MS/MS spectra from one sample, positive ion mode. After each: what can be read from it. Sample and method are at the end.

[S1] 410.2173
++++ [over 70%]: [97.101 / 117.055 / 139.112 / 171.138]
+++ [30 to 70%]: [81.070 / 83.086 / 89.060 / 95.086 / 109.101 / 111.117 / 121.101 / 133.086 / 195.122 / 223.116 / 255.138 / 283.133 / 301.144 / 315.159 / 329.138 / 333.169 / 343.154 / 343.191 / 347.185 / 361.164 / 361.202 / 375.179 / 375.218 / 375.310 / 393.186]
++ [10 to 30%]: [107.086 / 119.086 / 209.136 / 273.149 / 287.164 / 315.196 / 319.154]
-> Likely formula C21H28O7 ([M+NH4]+, ion C21H32NO7+). RT 9.5 min.
Peak formulas, by exact mass: 81.070 C6H9+ | 83.086 C6H11+ | 89.060 C4H9O2+ | 95.086 C7H11+ | 97.101 C7H13+ | 107.086 C8H11+ | 109.101 C8H13+ | 111.117 C8H15+ | 117.055 C5H9O3+ | 119.086 C9H11+ | 121.101 C9H13+ | 133.086 C6H13O3+ | 139.112 C9H15O+ | 171.138 C10H19O2+ | 195.122 C8H19O5+ | 273.149 C17H21O3+ | 283.133 C18H19O3+ | 287.164 C18H23O3+ | 301.144 C18H21O4+ | 315.159 C19H23O4+ | 315.196 C20H27O3+ | 319.154 C18H23O5+ | 329.138 C19H21O5+ | 333.169 C19H25O5+ | 343.154 C20H23O5+ | 347.185 C20H27O5+ | 361.164 C20H25O6+

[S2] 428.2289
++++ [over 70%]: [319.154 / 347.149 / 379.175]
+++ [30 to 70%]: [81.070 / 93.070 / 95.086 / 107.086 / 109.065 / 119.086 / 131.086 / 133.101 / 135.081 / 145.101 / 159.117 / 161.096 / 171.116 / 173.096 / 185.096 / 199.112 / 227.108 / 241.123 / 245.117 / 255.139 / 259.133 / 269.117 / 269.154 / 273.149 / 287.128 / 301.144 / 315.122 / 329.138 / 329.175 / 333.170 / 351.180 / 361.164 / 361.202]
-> Likely formula C21H30O8 ([M+NH4]+, ion C21H34NO8+). RT 9.5 min.
Peak formulas, by exact mass: 81.070 C6H9+ | 93.070 C7H9+ | 95.086 C7H11+ | 107.086 C8H11+ | 109.065 C7H9O+ | 119.086 C9H11+ | 131.086 C10H11+ | 133.101 C10H13+ | 135.081 C9H11O+ | 145.101 C11H13+ | 159.117 C12H15+ | 161.096 C11H13O+ | 171.116 C13H15+ | 173.096 C12H13O+ | 185.096 C13H13O+ | 199.112 C14H15O+ | 227.108 C15H15O2+ | 269.154 C18H21O2+ | 301.144 C18H21O4+ | 315.122 C18H19O5+ | 319.154 C18H23O5+ | 329.138 C19H21O5+ | 329.175 C20H25O4+ | 333.170 C19H25O5+ | 347.149 C19H23O6+ | 351.180 C19H27O6+ | 361.164 C20H25O6+ | 379.175 C20H27O7+

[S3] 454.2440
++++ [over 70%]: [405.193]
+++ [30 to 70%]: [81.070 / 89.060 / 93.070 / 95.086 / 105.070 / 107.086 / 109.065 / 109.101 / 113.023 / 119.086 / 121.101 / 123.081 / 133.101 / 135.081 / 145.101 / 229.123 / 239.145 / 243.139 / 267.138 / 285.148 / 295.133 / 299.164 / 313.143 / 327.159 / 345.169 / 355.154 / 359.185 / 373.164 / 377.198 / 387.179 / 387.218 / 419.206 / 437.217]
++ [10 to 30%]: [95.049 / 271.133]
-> Likely formula C23H32O8 ([M+NH4]+, ion C23H36NO8+). RT 9.5 min.
Peak formulas, by exact mass: 81.070 C6H9+ | 89.060 C4H9O2+ | 93.070 C7H9+ | 95.049 C6H7O+ | 95.086 C7H11+ | 105.070 C8H9+ | 107.086 C8H11+ | 109.065 C7H9O+ | 109.101 C8H13+ | 113.023 C5H5O3+ | 119.086 C9H11+ | 121.101 C9H13+ | 123.081 C8H11O+ | 133.101 C10H13+ | 135.081 C9H11O+ | 145.101 C11H13+ | 229.123 C15H17O2+ | 243.139 C16H19O2+ | 327.159 C20H23O4+ | 345.169 C20H25O5+ | 355.154 C21H23O5+ | 359.185 C21H27O5+ | 373.164 C21H25O6+ | 387.179 C22H27O6+ | 405.193 C22H29O7+ | 419.206 C23H31O7+ | 437.217 C23H33O8+

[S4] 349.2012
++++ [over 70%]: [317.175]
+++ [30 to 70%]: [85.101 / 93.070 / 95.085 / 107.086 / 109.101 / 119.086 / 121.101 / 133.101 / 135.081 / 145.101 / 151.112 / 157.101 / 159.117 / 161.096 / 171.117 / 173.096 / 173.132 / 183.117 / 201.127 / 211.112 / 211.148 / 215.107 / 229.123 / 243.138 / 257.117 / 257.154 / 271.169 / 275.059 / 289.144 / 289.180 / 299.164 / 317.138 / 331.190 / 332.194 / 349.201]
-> Likely formula C20H28O5 ([M+H]+, ion C20H29O5+). RT 9.5 min.
Peak formulas, by exact mass: 85.101 C6H13+ | 93.070 C7H9+ | 95.085 C7H11+ | 107.086 C8H11+ | 109.101 C8H13+ | 119.086 C9H11+ | 121.101 C9H13+ | 133.101 C10H13+ | 135.081 C9H11O+ | 145.101 C11H13+ | 151.112 C10H15O+ | 157.101 C12H13+ | 159.117 C12H15+ | 161.096 C11H13O+ | 171.117 C13H15+ | 173.096 C12H13O+ | 173.132 C13H17+ | 183.117 C14H15+ | 201.127 C14H17O+ | 211.148 C16H19+ | 215.107 C14H15O2+ | 229.123 C15H17O2+ | 243.138 C16H19O2+ | 257.154 C17H21O2+ | 271.169 C18H23O2+ | 289.144 C17H21O4+ | 289.180 C18H25O3+ | 299.164 C19H23O3+ | 317.175 C19H25O4+ | 331.190 C20H27O4+ | 349.201 C20H29O5+ precursor

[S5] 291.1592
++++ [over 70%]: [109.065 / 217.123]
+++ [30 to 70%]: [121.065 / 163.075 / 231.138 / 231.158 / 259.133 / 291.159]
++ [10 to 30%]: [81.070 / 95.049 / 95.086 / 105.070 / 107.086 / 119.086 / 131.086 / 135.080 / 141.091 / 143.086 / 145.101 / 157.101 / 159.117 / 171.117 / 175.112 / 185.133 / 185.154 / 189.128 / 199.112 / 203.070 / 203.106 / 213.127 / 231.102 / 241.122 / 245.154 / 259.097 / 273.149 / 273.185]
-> Ion formula C17H23O4+; adduct and structure open. RT 9.5 min.
Peak formulas, by exact mass: 81.070 C6H9+ | 95.049 C6H7O+ | 95.086 C7H11+ | 105.070 C8H9+ | 107.086 C8H11+ | 109.065 C7H9O+ | 119.086 C9H11+ | 121.065 C8H9O+ | 131.086 C10H11+ | 135.080 C9H11O+ | 141.091 C8H13O2+ | 143.086 C11H11+ | 145.101 C11H13+ | 157.101 C12H13+ | 159.117 C12H15+ | 163.075 C10H11O2+ | 171.117 C13H15+ | 175.112 C12H15O+ | 185.133 C14H17+ | 189.128 C13H17O+ | 199.112 C14H15O+ | 203.070 C12H11O3+ | 203.106 C13H15O2+ | 213.127 C15H17O+ | 217.123 C14H17O2+ | 231.102 C14H15O3+ | 231.138 C15H19O2+ | 241.122 C16H17O2+ | 245.154 C16H21O2+ | 259.133 C16H19O3+ | 273.149 C17H21O3+ | 291.159 C17H23O4+ precursor

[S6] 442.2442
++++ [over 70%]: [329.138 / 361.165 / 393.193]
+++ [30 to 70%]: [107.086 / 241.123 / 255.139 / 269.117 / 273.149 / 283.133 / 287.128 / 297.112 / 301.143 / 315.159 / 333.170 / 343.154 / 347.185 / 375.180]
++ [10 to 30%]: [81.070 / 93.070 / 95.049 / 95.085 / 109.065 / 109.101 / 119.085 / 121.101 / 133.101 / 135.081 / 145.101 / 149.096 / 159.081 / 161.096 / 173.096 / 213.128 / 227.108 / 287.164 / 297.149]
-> Likely formula C22H32O8 ([M+NH4]+, ion C22H36NO8+). RT 9.6 min.
Peak formulas, by exact mass: 81.070 C6H9+ | 93.070 C7H9+ | 95.049 C6H7O+ | 95.085 C7H11+ | 107.086 C8H11+ | 109.065 C7H9O+ | 109.101 C8H13+ | 119.085 C9H11+ | 121.101 C9H13+ | 133.101 C10H13+ | 135.081 C9H11O+ | 145.101 C11H13+ | 149.096 C10H13O+ | 159.081 C11H11O+ | 161.096 C11H13O+ | 173.096 C12H13O+ | 213.128 C15H17O+ | 227.108 C15H15O2+ | 241.123 C16H17O2+ | 297.149 C19H21O3+ | 315.159 C19H23O4+ | 329.138 C19H21O5+ | 333.170 C19H25O5+ | 343.154 C20H23O5+ | 347.185 C20H27O5+ | 361.165 C20H25O6+ | 375.180 C21H27O6+

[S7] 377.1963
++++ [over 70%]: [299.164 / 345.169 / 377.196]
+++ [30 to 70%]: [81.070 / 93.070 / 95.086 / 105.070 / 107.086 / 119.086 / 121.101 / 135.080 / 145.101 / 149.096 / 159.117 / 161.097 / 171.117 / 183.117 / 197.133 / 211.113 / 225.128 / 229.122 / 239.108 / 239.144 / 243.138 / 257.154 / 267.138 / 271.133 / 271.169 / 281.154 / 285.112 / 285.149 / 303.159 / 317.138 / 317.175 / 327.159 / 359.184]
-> Ion formula C21H29O6+; adduct and structure open. Class: Prenol lipids. RT 9.6 min.
Peak formulas, by exact mass: 81.070 C6H9+ | 93.070 C7H9+ | 95.086 C7H11+ | 105.070 C8H9+ | 107.086 C8H11+ | 119.086 C9H11+ | 121.101 C9H13+ | 135.080 C9H11O+ | 145.101 C11H13+ | 149.096 C10H13O+ | 159.117 C12H15+ | 161.097 C11H13O+ | 171.117 C13H15+ | 183.117 C14H15+ | 197.133 C15H17+ | 211.113 C15H15O+ | 225.128 C16H17O+ | 229.122 C15H17O2+ | 239.144 C17H19O+ | 243.138 C16H19O2+ | 257.154 C17H21O2+ | 267.138 C18H19O2+ | 271.133 C17H19O3+ | 271.169 C18H23O2+ | 281.154 C19H21O2+ | 285.149 C18H21O3+ | 299.164 C19H23O3+ | 303.159 C18H23O4+ | 317.138 C18H21O5+ | 317.175 C19H25O4+ | 327.159 C20H23O4+ | 345.169 C20H25O5+ | 359.184 C21H27O5+ | 377.196 C21H29O6+ precursor

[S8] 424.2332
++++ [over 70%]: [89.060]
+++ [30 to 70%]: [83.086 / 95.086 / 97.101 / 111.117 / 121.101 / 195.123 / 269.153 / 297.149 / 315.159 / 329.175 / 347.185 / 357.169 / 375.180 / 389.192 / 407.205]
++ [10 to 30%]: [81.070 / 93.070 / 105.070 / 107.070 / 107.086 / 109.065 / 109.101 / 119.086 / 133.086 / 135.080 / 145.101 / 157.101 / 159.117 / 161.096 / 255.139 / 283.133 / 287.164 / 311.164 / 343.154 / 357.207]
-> Likely formula C22H30O7 ([M+NH4]+, ion C22H34NO7+). RT 9.6 min.
Peak formulas, by exact mass: 81.070 C6H9+ | 83.086 C6H11+ | 89.060 C4H9O2+ | 93.070 C7H9+ | 95.086 C7H11+ | 97.101 C7H13+ | 105.070 C8H9+ | 107.070 C4H11O3+ | 107.086 C8H11+ | 109.065 C7H9O+ | 109.101 C8H13+ | 111.117 C8H15+ | 119.086 C9H11+ | 121.101 C9H13+ | 133.086 C6H13O3+ | 135.080 C9H11O+ | 145.101 C11H13+ | 157.101 C12H13+ | 159.117 C12H15+ | 161.096 C11H13O+ | 195.123 C8H19O5+ | 287.164 C18H23O3+ | 297.149 C19H21O3+ | 311.164 C20H23O3+ | 315.159 C19H23O4+ | 329.175 C20H25O4+ | 343.154 C20H23O5+ | 347.185 C20H27O5+ | 357.169 C21H25O5+ | 375.180 C21H27O6+

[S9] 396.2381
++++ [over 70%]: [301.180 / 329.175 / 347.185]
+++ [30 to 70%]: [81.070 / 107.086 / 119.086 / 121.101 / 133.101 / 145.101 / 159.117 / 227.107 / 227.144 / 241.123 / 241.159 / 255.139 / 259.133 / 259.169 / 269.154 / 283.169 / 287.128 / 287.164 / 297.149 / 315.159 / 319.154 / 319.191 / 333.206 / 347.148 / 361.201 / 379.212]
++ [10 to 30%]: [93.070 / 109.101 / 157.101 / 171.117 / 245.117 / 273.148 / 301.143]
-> Likely formula C21H30O6 ([M+NH4]+, ion C21H34NO6+). RT 9.6 min.
Peak formulas, by exact mass: 81.070 C6H9+ | 93.070 C7H9+ | 107.086 C8H11+ | 109.101 C8H13+ | 119.086 C9H11+ | 121.101 C9H13+ | 133.101 C10H13+ | 145.101 C11H13+ | 157.101 C12H13+ | 159.117 C12H15+ | 171.117 C13H15+ | 259.169 C17H23O2+ | 269.154 C18H21O2+ | 283.169 C19H23O2+ | 287.164 C18H23O3+ | 297.149 C19H21O3+ | 301.143 C18H21O4+ | 301.180 C19H25O3+ | 315.159 C19H23O4+ | 319.154 C18H23O5+ | 319.191 C19H27O4+ | 329.175 C20H25O4+ | 333.206 C20H29O4+ | 347.185 C20H27O5+ | 361.201 C21H29O5+ | 379.212 C21H31O6+

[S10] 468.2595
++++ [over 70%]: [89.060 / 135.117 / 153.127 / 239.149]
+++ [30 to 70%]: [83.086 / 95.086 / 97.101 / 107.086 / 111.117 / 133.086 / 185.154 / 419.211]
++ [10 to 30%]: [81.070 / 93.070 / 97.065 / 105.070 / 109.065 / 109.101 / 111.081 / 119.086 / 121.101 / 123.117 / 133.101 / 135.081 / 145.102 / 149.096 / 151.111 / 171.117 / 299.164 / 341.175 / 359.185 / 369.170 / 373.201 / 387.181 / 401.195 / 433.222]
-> Likely formula C24H34O8 ([M+NH4]+, ion C24H38NO8+). RT 9.6 min.
Peak formulas, by exact mass: 81.070 C6H9+ | 83.086 C6H11+ | 89.060 C4H9O2+ | 93.070 C7H9+ | 95.086 C7H11+ | 97.065 C6H9O+ | 97.101 C7H13+ | 105.070 C8H9+ | 107.086 C8H11+ | 109.065 C7H9O+ | 109.101 C8H13+ | 111.081 C7H11O+ | 111.117 C8H15+ | 119.086 C9H11+ | 121.101 C9H13+ | 123.117 C9H15+ | 133.086 C6H13O3+ | 133.101 C10H13+ | 135.081 C9H11O+ | 135.117 C10H15+ | 145.102 C11H13+ | 149.096 C10H13O+ | 151.111 C10H15O+ | 153.127 C10H17O+ | 171.117 C13H15+ | 185.154 C11H21O2+ | 239.149 C10H23O6+ | 341.175 C21H25O4+ | 359.185 C21H27O5+ | 369.170 C22H25O5+ | 373.201 C22H29O5+ | 387.181 C22H27O6+ | 433.222 C24H33O7+

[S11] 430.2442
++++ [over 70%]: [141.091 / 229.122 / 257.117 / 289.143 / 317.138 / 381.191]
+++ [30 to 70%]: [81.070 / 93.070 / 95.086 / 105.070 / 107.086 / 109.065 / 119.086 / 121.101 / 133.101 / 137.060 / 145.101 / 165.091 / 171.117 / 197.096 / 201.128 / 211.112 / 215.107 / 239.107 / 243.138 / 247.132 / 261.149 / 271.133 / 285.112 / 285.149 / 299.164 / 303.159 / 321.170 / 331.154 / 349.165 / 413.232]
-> Likely formula C21H32O8 ([M+NH4]+, ion C21H36NO8+). RT 9.6 min.
Peak formulas, by exact mass: 81.070 C6H9+ | 93.070 C7H9+ | 95.086 C7H11+ | 105.070 C8H9+ | 107.086 C8H11+ | 109.065 C7H9O+ | 119.086 C9H11+ | 121.101 C9H13+ | 133.101 C10H13+ | 137.060 C8H9O2+ | 141.091 C8H13O2+ | 145.101 C11H13+ | 165.091 C10H13O2+ | 171.117 C13H15+ | 197.096 C14H13O+ | 201.128 C14H17O+ | 211.112 C15H15O+ | 215.107 C14H15O2+ | 229.122 C15H17O2+ | 285.149 C18H21O3+ | 299.164 C19H23O3+ | 303.159 C18H23O4+ | 317.138 C18H21O5+ | 321.170 C18H25O5+ | 331.154 C19H23O5+ | 349.165 C19H25O6+ | 381.191 C20H29O7+

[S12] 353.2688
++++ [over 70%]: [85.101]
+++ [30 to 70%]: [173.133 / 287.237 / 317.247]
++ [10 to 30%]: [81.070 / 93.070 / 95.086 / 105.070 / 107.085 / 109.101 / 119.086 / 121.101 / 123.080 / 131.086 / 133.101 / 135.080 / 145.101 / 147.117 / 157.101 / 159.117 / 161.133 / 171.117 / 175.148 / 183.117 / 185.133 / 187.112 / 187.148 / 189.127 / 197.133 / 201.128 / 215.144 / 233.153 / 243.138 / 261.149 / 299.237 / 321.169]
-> Likely formula C21H36O4 ([M+H]+, ion C21H37O4+). RT 9.7 min.
Peak formulas, by exact mass: 81.070 C6H9+ | 85.101 C6H13+ | 93.070 C7H9+ | 95.086 C7H11+ | 105.070 C8H9+ | 107.085 C8H11+ | 109.101 C8H13+ | 119.086 C9H11+ | 121.101 C9H13+ | 123.080 C8H11O+ | 131.086 C10H11+ | 133.101 C10H13+ | 135.080 C9H11O+ | 145.101 C11H13+ | 147.117 C11H15+ | 157.101 C12H13+ | 159.117 C12H15+ | 161.133 C12H17+ | 171.117 C13H15+ | 173.133 C13H17+ | 175.148 C13H19+ | 183.117 C14H15+ | 185.133 C14H17+ | 187.112 C13H15O+ | 187.148 C14H19+ | 189.127 C13H17O+ | 287.237 C20H31O+ | 299.237 C21H31O+ | 317.247 C21H33O2+

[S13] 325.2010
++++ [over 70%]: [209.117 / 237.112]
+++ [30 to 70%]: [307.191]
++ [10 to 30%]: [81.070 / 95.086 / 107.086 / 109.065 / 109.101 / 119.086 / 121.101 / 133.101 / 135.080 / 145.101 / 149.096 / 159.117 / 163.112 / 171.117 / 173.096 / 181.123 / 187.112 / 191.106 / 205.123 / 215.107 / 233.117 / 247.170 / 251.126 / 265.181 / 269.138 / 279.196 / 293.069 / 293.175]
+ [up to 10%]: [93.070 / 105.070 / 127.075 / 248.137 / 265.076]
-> Ion formula C18H29O5+; adduct and structure open. RT 9.7 min.
Peak formulas, by exact mass: 81.070 C6H9+ | 93.070 C7H9+ | 95.086 C7H11+ | 105.070 C8H9+ | 107.086 C8H11+ | 109.065 C7H9O+ | 109.101 C8H13+ | 119.086 C9H11+ | 121.101 C9H13+ | 127.075 C7H11O2+ | 133.101 C10H13+ | 135.080 C9H11O+ | 145.101 C11H13+ | 149.096 C10H13O+ | 159.117 C12H15+ | 163.112 C11H15O+ | 171.117 C13H15+ | 173.096 C12H13O+ | 181.123 C11H17O2+ | 191.106 C12H15O2+ | 205.123 C13H17O2+ | 209.117 C12H17O3+ | 237.112 C13H17O4+ | 247.170 C16H23O2+ | 269.138 C14H21O5+ | 279.196 C17H27O3+ | 293.175 C17H25O4+ | 307.191 C18H27O4+

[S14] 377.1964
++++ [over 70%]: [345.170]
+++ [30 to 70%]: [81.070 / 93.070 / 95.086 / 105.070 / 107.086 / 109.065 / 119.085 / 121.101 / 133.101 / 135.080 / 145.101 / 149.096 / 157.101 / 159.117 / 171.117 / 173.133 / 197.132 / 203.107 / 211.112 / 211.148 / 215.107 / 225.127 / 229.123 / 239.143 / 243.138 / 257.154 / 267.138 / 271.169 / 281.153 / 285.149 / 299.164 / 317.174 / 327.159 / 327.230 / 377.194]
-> Ion formula C21H29O6+; adduct and structure open. Class: Prenol lipids. RT 9.7 min.
Peak formulas, by exact mass: 81.070 C6H9+ | 93.070 C7H9+ | 95.086 C7H11+ | 105.070 C8H9+ | 107.086 C8H11+ | 109.065 C7H9O+ | 119.085 C9H11+ | 121.101 C9H13+ | 133.101 C10H13+ | 135.080 C9H11O+ | 145.101 C11H13+ | 149.096 C10H13O+ | 157.101 C12H13+ | 159.117 C12H15+ | 171.117 C13H15+ | 173.133 C13H17+ | 197.132 C15H17+ | 203.107 C13H15O2+ | 211.112 C15H15O+ | 211.148 C16H19+ | 215.107 C14H15O2+ | 225.127 C16H17O+ | 229.123 C15H17O2+ | 239.143 C17H19O+ | 243.138 C16H19O2+ | 257.154 C17H21O2+ | 267.138 C18H19O2+ | 271.169 C18H23O2+ | 281.153 C19H21O2+ | 285.149 C18H21O3+ | 299.164 C19H23O3+ | 317.174 C19H25O4+ | 327.159 C20H23O4+ | 345.170 C20H25O5+ | 377.194 C21H29O6+ precursor

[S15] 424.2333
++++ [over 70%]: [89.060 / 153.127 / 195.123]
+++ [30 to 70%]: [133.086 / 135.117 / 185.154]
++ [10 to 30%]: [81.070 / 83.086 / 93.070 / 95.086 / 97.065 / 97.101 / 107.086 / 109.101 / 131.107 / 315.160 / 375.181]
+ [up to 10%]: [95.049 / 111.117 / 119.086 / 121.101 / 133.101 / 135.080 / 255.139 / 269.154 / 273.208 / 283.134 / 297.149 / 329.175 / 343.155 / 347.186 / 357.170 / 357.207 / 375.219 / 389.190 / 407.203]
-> Likely formula C22H30O7 ([M+NH4]+, ion C22H34NO7+). RT 9.7 min.
Peak formulas, by exact mass: 81.070 C6H9+ | 83.086 C6H11+ | 89.060 C4H9O2+ | 93.070 C7H9+ | 95.049 C6H7O+ | 95.086 C7H11+ | 97.065 C6H9O+ | 97.101 C7H13+ | 107.086 C8H11+ | 109.101 C8H13+ | 111.117 C8H15+ | 119.086 C9H11+ | 121.101 C9H13+ | 131.107 C7H15O2+ | 133.086 C6H13O3+ | 133.101 C10H13+ | 135.080 C9H11O+ | 135.117 C10H15+ | 153.127 C10H17O+ | 185.154 C11H21O2+ | 195.123 C8H19O5+ | 297.149 C19H21O3+ | 315.160 C19H23O4+ | 329.175 C20H25O4+ | 343.155 C20H23O5+ | 347.186 C20H27O5+ | 357.170 C21H25O5+ | 375.181 C21H27O6+

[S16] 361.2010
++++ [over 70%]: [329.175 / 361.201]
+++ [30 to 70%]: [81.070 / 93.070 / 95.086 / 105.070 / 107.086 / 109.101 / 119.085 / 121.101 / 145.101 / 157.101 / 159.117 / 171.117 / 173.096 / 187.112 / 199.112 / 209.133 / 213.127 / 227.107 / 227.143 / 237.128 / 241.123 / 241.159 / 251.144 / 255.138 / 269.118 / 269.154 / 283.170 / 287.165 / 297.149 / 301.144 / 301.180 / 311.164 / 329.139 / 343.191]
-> Ion formula C21H29O5+; adduct and structure open. RT 9.7 min.
Peak formulas, by exact mass: 81.070 C6H9+ | 93.070 C7H9+ | 95.086 C7H11+ | 105.070 C8H9+ | 107.086 C8H11+ | 109.101 C8H13+ | 119.085 C9H11+ | 121.101 C9H13+ | 145.101 C11H13+ | 157.101 C12H13+ | 159.117 C12H15+ | 171.117 C13H15+ | 173.096 C12H13O+ | 187.112 C13H15O+ | 199.112 C14H15O+ | 209.133 C16H17+ | 213.127 C15H17O+ | 227.107 C15H15O2+ | 227.143 C16H19O+ | 241.123 C16H17O2+ | 241.159 C17H21O+ | 255.138 C17H19O2+ | 269.154 C18H21O2+ | 283.170 C19H23O2+ | 287.165 C18H23O3+ | 297.149 C19H21O3+ | 301.144 C18H21O4+ | 301.180 C19H25O3+ | 311.164 C20H23O3+ | 329.175 C20H25O4+ | 343.191 C21H27O4+ | 361.201 C21H29O5+ precursor

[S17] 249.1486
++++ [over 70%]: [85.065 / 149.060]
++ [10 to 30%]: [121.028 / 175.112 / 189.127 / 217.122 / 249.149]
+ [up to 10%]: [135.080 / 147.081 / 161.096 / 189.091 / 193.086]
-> Ion formula C15H21O3+; adduct and structure open. RT 9.8 min.
Peak formulas, by exact mass: 85.065 C5H9O+ | 121.028 C7H5O2+ | 135.080 C9H11O+ | 147.081 C10H11O+ | 149.060 C9H9O2+ | 161.096 C11H13O+ | 175.112 C12H15O+ | 189.091 C12H13O2+ | 189.127 C13H17O+ | 193.086 C11H13O3+ | 217.122 C14H17O2+ | 249.149 C15H21O3+ precursor

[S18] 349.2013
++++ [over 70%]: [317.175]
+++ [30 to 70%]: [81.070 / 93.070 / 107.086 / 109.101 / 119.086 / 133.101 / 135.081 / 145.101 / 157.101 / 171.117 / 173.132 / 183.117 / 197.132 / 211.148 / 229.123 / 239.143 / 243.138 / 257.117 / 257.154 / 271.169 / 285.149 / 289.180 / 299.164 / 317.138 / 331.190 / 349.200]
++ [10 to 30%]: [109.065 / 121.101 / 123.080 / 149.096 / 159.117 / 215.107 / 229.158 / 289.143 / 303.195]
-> Ion formula C20H29O5+; adduct and structure open. RT 9.8 min.
Peak formulas, by exact mass: 81.070 C6H9+ | 93.070 C7H9+ | 107.086 C8H11+ | 109.065 C7H9O+ | 109.101 C8H13+ | 119.086 C9H11+ | 121.101 C9H13+ | 123.080 C8H11O+ | 133.101 C10H13+ | 135.081 C9H11O+ | 145.101 C11H13+ | 149.096 C10H13O+ | 157.101 C12H13+ | 159.117 C12H15+ | 171.117 C13H15+ | 173.132 C13H17+ | 183.117 C14H15+ | 197.132 C15H17+ | 211.148 C16H19+ | 215.107 C14H15O2+ | 229.123 C15H17O2+ | 229.158 C16H21O+ | 239.143 C17H19O+ | 243.138 C16H19O2+ | 257.154 C17H21O2+ | 271.169 C18H23O2+ | 285.149 C18H21O3+ | 289.143 C17H21O4+ | 289.180 C18H25O3+ | 299.164 C19H23O3+ | 303.195 C19H27O3+ | 317.175 C19H25O4+ | 331.190 C20H27O4+ | 349.200 C20H29O5+ precursor

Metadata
Source given for the study: Ocean Environmental Samples
Mass spectrometer: Q Exactive
Method: Q Exactive
Project: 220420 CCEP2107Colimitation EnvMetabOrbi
